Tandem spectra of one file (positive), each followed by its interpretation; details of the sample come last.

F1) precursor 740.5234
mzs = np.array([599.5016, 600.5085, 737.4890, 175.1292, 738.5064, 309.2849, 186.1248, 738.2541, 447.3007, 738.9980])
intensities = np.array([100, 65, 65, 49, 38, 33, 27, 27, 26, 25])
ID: PE 36:4, C41H74NO8P, [M+H]+; phosphatidylethanolamine by its class-specific fragments. Only the total of carbons and double bonds is known. Observed at 12.1 min.
Peaks: m/z 599.5016 C39H67O4+ (loss of C2H8NO4P); m/z 447.3007 C27H44O3P+

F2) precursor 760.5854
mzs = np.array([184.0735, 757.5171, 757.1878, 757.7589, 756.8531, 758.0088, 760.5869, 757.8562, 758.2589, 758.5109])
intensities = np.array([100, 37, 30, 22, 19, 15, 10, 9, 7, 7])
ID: [M+H]+ of PC 34:1, C42H82NO8P (rule-based lipid annotation). Observed at 12.0 min.
Peaks: m/z 760.5869 C42H83NO8P+ (precursor); m/z 184.0735 C5H15NO4P+

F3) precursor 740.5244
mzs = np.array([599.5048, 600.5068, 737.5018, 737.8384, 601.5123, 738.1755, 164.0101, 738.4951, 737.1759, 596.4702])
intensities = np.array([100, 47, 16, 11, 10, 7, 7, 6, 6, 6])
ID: phosphatidylethanolamine; PE 36:4; C41H74NO8P; [M+H]+. Observed at 11.4 min.
Peaks: m/z 599.5048 C39H67O4+ (loss of C2H8NO4P); m/z 164.0101 C4H7NO4P+

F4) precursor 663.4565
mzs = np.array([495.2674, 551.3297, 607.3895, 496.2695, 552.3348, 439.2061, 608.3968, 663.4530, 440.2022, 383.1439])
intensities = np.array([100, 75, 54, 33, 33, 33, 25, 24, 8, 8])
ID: Putatively Tris(2,4-di-tert-butylphenyl)phosphate (C42H63O4P, [M+H]+): CC(C)(C)c1ccc(OP(=O)(Oc2ccc(C(C)(C)C)cc2C(C)(C)C)Oc2ccc(C(C)(C)C)cc2C(C)(C)C)c(C(C)(C)C)c1. Class: Organic acids and derivatives / Organic phosphoric acids and derivatives. Observed at 11.8 min.
Peaks: m/z 663.4530 C42H64O4P+ (precursor); m/z 608.3968 C38H57O4P+•; m/z 607.3895 C38H56O4P+ (loss of C4H8); m/z 551.3297 C34H48O4P+ (loss of C8H16); m/z 495.2674 C30H40O4P+ (loss of C12H24)

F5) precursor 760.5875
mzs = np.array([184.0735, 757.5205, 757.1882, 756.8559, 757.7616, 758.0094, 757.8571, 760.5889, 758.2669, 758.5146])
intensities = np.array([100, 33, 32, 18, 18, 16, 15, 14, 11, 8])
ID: Lipid: PC 34:1 (C42H82NO8P, [M+H]+). Observed at 11.9 min.
Peaks: m/z 760.5889 C42H83NO8P+ (precursor); m/z 184.0735 C5H15NO4P+

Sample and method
Source given for the study: food metagenome
Instrument: maXis
Run details: method: dilution 1x; material: orange juice
Study: GFOP - subsets - Qemistree
Tags: food, global foodomics
